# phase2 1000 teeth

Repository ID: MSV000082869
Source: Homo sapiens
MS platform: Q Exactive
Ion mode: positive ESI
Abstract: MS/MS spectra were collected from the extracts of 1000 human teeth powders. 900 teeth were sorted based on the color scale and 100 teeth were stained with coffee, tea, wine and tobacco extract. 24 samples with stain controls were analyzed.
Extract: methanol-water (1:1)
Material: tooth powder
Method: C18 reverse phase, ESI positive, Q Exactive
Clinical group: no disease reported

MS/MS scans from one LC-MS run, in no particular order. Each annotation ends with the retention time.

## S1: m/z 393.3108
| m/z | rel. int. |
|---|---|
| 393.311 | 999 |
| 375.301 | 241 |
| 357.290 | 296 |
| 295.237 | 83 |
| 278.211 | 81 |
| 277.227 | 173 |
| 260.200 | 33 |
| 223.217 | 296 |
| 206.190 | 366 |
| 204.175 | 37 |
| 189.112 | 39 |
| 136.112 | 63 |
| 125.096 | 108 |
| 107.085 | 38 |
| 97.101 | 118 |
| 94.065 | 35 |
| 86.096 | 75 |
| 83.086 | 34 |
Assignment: Composition C23H41N2O3+; not identified further. Estimated probability 0.98. Elutes at 4.1 min.
Peak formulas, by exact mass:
  m/z 83.086 C6H11+
  m/z 86.096 C5H12N+
  m/z 94.065 C6H8N+
  m/z 97.101 C7H13+
  m/z 107.085 C8H11+
  m/z 125.096 C8H13O+
  m/z 136.112 C9H14N+
  m/z 204.175 C14H22N+
  m/z 206.190 C14H24N+
  m/z 223.217 C14H27N2+
  m/z 260.200 C17H26NO+
  m/z 277.227 C17H29N2O+
  m/z 278.211 C17H28NO2+
  m/z 295.237 C17H31N2O2+ (C6H10O lost)
  m/z 357.290 C23H37N2O+ (2 H2O lost)
  m/z 375.301 C23H39N2O2+ (H2O lost)
  m/z 393.311 precursor

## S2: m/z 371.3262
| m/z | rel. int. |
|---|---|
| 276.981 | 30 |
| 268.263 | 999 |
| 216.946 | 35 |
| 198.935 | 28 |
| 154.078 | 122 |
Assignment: Composition C21H43N2O3+; not identified further. Estimated probability 1.00. Elutes at 4.5 min.
Peak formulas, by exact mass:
  m/z 268.263 C17H34NO+

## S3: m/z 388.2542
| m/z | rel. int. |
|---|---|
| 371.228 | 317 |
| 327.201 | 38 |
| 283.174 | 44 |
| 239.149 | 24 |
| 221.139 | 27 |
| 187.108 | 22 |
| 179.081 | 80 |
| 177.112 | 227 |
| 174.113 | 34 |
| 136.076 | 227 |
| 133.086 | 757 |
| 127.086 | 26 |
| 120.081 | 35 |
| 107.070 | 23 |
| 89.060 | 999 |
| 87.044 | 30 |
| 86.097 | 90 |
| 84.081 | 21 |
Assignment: Composition C16H38NO9+; not identified further. Likely class: Organooxygen compounds. Estimated probability 0.99. Elutes at 1.9 min.
Peak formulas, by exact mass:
  m/z 89.060 C4H9O2+
  m/z 133.086 C6H13O3+
  m/z 177.112 C8H17O4+
  m/z 283.174 C12H27O7+
  m/z 371.228 C16H35O9+ (NH3 lost)

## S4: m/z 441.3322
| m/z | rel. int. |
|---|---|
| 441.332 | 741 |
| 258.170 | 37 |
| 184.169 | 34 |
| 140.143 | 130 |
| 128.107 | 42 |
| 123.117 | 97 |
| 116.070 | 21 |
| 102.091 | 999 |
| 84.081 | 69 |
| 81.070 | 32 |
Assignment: Composition C24H45N2O5+; not identified further. Likely class: Piperidines. Estimated probability 0.97. Elutes at 1.5 min.
Peak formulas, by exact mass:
  m/z 84.081 C5H10N+
  m/z 102.091 C5H12NO+
  m/z 123.117 C9H15+
  m/z 128.107 C7H14NO+
  m/z 140.143 C9H18N+
  m/z 441.332 precursor

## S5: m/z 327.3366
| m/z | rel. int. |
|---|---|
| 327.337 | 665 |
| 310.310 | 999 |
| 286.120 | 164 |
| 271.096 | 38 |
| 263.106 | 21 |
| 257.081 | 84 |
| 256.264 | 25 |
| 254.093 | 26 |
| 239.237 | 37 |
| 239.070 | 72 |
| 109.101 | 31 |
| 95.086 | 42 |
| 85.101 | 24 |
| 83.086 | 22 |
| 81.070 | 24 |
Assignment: Ion C20H43N2O+, likely [M+H]+ of C20H42N2O; structure open. Likely class: Fatty Acyls. Estimated probability 1.00. Elutes at 5.0 min.
Structure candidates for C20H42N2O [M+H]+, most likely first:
  0.30 palmitoylputrescine, CCCCCCCCCCCCCCCC(=O)NCCCCN
  0.70 other
Peak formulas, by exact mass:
  m/z 95.086 C7H11+
  m/z 310.310 C20H40NO+ (NH3 lost)
  m/z 327.337 precursor

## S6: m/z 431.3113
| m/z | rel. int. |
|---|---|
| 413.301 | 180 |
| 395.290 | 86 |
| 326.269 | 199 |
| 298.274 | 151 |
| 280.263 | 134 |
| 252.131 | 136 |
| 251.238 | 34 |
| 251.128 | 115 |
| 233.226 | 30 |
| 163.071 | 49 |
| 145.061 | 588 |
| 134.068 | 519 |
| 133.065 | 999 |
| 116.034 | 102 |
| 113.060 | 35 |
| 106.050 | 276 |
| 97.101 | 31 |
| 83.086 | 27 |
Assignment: Ion C22H43N2O6+, likely [M+H]+ of C22H42N2O6; structure open. Likely class: Carboxylic acids and derivatives. Estimated probability 0.98. Elutes at 5.1 min.
Structure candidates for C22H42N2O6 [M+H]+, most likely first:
  0.18 N-3-hydroxy-13-methyl-hexadecanoyl glycyl-serine, CC(C)CCCCCCCCCCCC(O)CC(=O)NCC(=O)NC(CO)C(=O)O
  0.06 CCCCCCCCCCCCCCC(O)CC(=O)NCC(=O)NC(CO)C(=O)O (in silico)
  0.76 other
Peak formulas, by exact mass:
  m/z 106.050 C3H8NO3+
  m/z 116.034 C4H6NO3+
  m/z 133.065 C9H9O+
  m/z 145.061 C5H9N2O3+
  m/z 163.071 C5H11N2O4+
  m/z 280.263 C18H34NO+
  m/z 298.274 C18H36NO2+
  m/z 326.269 C19H36NO3+
  m/z 395.290 C22H39N2O4+ (2 H2O lost)
  m/z 413.301 C22H41N2O5+ (H2O lost)

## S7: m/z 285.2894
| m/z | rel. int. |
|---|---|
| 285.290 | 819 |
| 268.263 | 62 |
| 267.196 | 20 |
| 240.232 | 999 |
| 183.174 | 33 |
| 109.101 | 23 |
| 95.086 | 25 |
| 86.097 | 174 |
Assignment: Ion C17H37N2O+, likely [M+H]+ of C17H36N2O; structure open. Estimated probability 0.87. Elutes at 4.0 min.
Peak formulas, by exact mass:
  m/z 86.097 C5H12N+
  m/z 240.232 C15H30NO+ (C2H7N lost)
  m/z 268.263 C17H34NO+ (NH3 lost)
  m/z 285.290 precursor

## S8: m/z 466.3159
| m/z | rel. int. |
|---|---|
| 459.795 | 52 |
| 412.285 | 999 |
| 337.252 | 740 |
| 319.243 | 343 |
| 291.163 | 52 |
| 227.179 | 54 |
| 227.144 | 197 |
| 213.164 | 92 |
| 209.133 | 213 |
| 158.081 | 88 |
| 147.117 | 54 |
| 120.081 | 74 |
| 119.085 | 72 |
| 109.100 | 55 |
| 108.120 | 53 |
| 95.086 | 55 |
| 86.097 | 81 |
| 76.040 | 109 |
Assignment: C26H43NO6, [M+H]+: glycocholic acid or an isomer (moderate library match). CC(CCC(O)=NCC(=O)O)C1CCC2C3C(O)CC4CC(O)CCC4(C)C3CC(O)C12C. Compound class: Steroids and steroid derivatives. Elutes at 3.6 min.
Peak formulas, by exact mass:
  m/z 76.040 C2H6NO2+
  m/z 158.081 C7H12NO3+
  m/z 209.133 C16H17+
  m/z 213.164 C16H21+
  m/z 227.144 C16H19O+
  m/z 227.179 C17H23+
  m/z 319.243 C24H31+
  m/z 337.252 C24H33O+
  m/z 412.285 C26H38NO3+ (3 H2O lost)

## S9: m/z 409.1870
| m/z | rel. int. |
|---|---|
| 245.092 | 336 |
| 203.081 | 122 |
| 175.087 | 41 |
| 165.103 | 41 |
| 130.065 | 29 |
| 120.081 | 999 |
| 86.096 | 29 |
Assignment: Ion C22H25N4O4+, likely [M+H]+ of C22H24N4O4; structure open. Likely class: Carboxylic acids and derivatives. Estimated probability 0.99. Elutes at 2.7 min.
Structure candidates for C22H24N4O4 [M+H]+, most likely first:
  0.50 NC(=O)C(Cc1ccccc1)NC(=O)CC1NC(=O)C(Cc2ccccc2)NC1=O
  0.50 other
Peak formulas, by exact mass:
  m/z 120.081 C8H10N+
  m/z 165.103 C9H13N2O+
  m/z 175.087 C10H11N2O+
  m/z 203.081 C11H11N2O2+
  m/z 245.092 C13H13N2O3+

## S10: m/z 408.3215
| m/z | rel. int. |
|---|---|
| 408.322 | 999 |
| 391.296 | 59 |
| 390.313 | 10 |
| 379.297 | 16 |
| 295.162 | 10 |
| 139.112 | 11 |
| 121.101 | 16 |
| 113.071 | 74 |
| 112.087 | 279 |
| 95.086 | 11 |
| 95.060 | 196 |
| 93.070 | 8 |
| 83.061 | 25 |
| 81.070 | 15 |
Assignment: Ion C23H42N3O3+, likely [M+H]+ of C23H41N3O3; structure open. Likely class: Fatty Acyls. Estimated probability 0.82. Elutes at 3.1 min.
Structure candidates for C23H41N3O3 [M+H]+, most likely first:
  0.11 O=C(O)CCCCCCCCCCCCCCCCC(=O)NCCc1cnc[nH]1 (in silico)
  0.09 CCCCCCCCCCCCCCCCC(=O)NC(Cc1ncc[nH]1)C(=O)O
  0.03 2-(heptadecanoylamino)-3-(1H-imidazol-5-yl)propanoic acid, CCCCCCCCCCCCCCCCC(=O)NC(Cc1cnc[nH]1)C(=O)O (in silico)
  0.77 other
Peak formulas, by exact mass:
  m/z 81.070 C6H9+
  m/z 83.061 C4H7N2+
  m/z 95.060 C5H7N2+
  m/z 112.087 C5H10N3+
  m/z 113.071 C5H9N2O+
  m/z 121.101 C9H13+
  m/z 379.297 C22H39N2O3+ (CH3N lost)
  m/z 391.296 C23H39N2O3+ (NH3 lost)
  m/z 408.322 precursor

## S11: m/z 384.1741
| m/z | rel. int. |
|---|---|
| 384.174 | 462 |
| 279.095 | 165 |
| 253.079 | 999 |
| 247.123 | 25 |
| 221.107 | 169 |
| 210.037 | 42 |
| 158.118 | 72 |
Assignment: Putatively Quetiapine (C21H25N3O2S, [M+H]+): OCCOCCN1CCN(C2=Nc3ccccc3Sc3ccccc32)CC1. Belongs to Organoheterocyclic compounds / Benzothiazepines. Elutes at 2.8 min.
Peak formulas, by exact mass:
  m/z 158.118 C8H16NO2+
  m/z 210.037 C13H8NS+
  m/z 221.107 C15H13N2+
  m/z 247.123 C17H15N2+
  m/z 253.079 C15H13N2S+
  m/z 279.095 C17H15N2S+
  m/z 384.174 precursor

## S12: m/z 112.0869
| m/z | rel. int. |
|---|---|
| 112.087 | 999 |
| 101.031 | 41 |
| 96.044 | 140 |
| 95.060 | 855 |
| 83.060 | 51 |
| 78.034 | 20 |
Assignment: [M+H]+ of C5H9N3: Histamine, NCCc1c[nH]cn1. Likely class: Organonitrogen compounds. Estimated probability 0.94. Elutes at 0.4 min.
Structure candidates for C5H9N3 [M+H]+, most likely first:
  0.94 Histamine, NCCc1c[nH]cn1
  0.06 other
Peak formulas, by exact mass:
  m/z 83.060 C4H7N2+ (CH3N lost)
  m/z 95.060 C5H7N2+ (NH3 lost)
  m/z 112.087 precursor

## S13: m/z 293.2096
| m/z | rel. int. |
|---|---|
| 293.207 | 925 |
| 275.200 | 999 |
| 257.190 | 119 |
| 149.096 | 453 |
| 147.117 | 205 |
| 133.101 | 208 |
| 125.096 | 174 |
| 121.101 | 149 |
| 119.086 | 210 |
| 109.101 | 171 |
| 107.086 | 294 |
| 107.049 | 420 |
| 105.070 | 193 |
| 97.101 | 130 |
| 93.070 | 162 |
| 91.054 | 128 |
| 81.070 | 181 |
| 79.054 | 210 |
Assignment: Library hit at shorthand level: FA 18:2;O3 | C18H32O5 | [M+H-2H2O]+. The places of the oxygens and of any double bond are not determined. Class: fatty acid. Elutes at 5.2 min.
Peak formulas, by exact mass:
  m/z 79.054 C6H7+
  m/z 81.070 C6H9+
  m/z 91.054 C7H7+
  m/z 93.070 C7H9+
  m/z 97.101 C7H13+
  m/z 105.070 C8H9+
  m/z 107.049 C7H7O+
  m/z 107.086 C8H11+
  m/z 109.101 C8H13+
  m/z 119.086 C9H11+
  m/z 121.101 C9H13+
  m/z 125.096 C8H13O+
  m/z 133.101 C10H13+
  m/z 147.117 C11H15+
  m/z 149.096 C10H13O+
  m/z 257.190 C18H25O+ (2 H2O lost)
  m/z 275.200 C18H27O2+ (H2O lost)

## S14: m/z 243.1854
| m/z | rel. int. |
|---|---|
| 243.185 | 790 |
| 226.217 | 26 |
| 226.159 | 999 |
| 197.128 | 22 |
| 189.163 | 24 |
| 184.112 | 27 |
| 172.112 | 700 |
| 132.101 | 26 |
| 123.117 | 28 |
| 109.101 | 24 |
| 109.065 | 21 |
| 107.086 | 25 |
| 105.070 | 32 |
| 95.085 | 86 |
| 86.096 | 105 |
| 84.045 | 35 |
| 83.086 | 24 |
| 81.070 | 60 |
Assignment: Ion C16H23N2+, likely [M+H]+ of C16H22N2; structure open. Estimated probability 0.95. Elutes at 3.3 min.
Peak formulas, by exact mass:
  m/z 81.070 C6H9+
  m/z 86.096 C5H12N+
  m/z 95.085 C7H11+
  m/z 172.112 C12H14N+ (C4H9N lost)
  m/z 226.159 C16H20N+ (NH3 lost)
  m/z 243.185 precursor

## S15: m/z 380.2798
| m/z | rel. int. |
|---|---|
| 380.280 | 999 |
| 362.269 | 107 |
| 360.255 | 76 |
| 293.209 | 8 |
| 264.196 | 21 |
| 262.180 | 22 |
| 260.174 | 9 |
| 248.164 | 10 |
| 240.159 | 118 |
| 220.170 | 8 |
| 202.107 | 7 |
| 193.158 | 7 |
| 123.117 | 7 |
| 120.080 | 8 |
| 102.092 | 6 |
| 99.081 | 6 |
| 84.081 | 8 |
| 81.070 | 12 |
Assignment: Ion C22H38NO4+, likely [M+H]+ of C22H37NO4; structure open. Estimated probability 0.71. Elutes at 3.2 min.
Structure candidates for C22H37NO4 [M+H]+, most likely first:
  0.15 CN=C(CC(C)C)C1C(=O)C(CCC(C)C)C(O)(C(=O)CCC(C)C)C1=O
  0.85 other
Peak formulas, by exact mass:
  m/z 81.070 C6H9+
  m/z 84.081 C5H10N+
  m/z 99.081 C6H11O+
  m/z 102.092 C5H12NO+
  m/z 120.080 C8H10N+
  m/z 123.117 C9H15+
  m/z 193.158 C13H21O+
  m/z 202.107 C9H16NO4+
  m/z 220.170 C14H22NO+
  m/z 240.159 C13H22NO3+
  m/z 248.164 C15H22NO2+
  m/z 262.180 C16H24NO2+
  m/z 264.196 C16H26NO2+
  m/z 362.269 C22H36NO3+ (H2O lost)
  m/z 380.280 precursor

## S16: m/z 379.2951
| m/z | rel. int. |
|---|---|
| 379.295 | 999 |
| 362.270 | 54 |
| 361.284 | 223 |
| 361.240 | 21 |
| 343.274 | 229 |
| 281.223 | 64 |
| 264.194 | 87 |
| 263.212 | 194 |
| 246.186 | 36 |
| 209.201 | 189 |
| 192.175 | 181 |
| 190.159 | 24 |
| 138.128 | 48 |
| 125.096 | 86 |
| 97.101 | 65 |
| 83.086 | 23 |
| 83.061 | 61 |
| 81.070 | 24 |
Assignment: Composition C22H39N2O3+; not identified further. Estimated probability 0.98. Elutes at 4.0 min.
Peak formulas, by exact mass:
  m/z 81.070 C6H9+
  m/z 83.061 C4H7N2+
  m/z 83.086 C6H11+
  m/z 97.101 C7H13+
  m/z 125.096 C8H13O+
  m/z 138.128 C9H16N+
  m/z 190.159 C13H20N+
  m/z 192.175 C13H22N+
  m/z 209.201 C13H25N2+
  m/z 246.186 C16H24NO+
  m/z 263.212 C16H27N2O+
  m/z 281.223 C16H29N2O2+ (C6H10O lost)
  m/z 343.274 C22H35N2O+ (2 H2O lost)
  m/z 361.284 C22H37N2O2+ (H2O lost)
  m/z 362.270 C22H36NO3+ (NH3 lost)
  m/z 379.295 precursor

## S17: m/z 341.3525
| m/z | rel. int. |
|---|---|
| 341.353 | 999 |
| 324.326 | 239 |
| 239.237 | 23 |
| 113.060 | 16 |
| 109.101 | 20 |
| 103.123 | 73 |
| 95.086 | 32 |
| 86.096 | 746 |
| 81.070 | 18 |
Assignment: Ion C21H45N2O+, likely [M+H]+ of C21H44N2O; structure open. Likely class: Fatty Acyls. Estimated probability 0.98. Elutes at 5.1 min.
Structure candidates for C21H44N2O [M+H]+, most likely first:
  0.11 N-(5-aminopentyl)hexadecanamide, CCCCCCCCCCCCCCCC(=O)NCCCCCN (in silico)
  0.89 other
Peak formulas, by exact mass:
  m/z 86.096 C5H12N+
  m/z 95.086 C7H11+
  m/z 103.123 C5H15N2+
  m/z 324.326 C21H42NO+ (NH3 lost)
  m/z 341.353 precursor

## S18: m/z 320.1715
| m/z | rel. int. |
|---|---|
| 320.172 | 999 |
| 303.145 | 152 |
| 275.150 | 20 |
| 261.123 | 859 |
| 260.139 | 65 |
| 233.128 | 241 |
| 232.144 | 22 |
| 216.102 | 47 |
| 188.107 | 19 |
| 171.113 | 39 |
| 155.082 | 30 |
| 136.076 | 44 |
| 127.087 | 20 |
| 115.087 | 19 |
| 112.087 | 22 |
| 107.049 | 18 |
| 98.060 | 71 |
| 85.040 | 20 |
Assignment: Ion C15H22N5O3+, likely [M+H]+ of C15H21N5O3; structure open. Estimated probability 0.96. Elutes at 0.5 min.
Structure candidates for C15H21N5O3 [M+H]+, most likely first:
  0.50 N=C(N)NCCCC1NC(=O)C(Cc2ccc(O)cc2)NC1=O
  0.50 other
Peak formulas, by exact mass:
  m/z 98.060 C5H8NO+
  m/z 136.076 C8H10NO+
  m/z 171.113 C8H15N2O2+
  m/z 216.102 C13H14NO2+
  m/z 233.128 C13H17N2O2+ (C2H5N3O lost)
  m/z 260.139 C14H18N3O2+ (CH4N2O lost)
  m/z 261.123 C14H17N2O3+ (CH5N3 lost)
  m/z 303.145 C15H19N4O3+ (NH3 lost)
  m/z 320.172 precursor
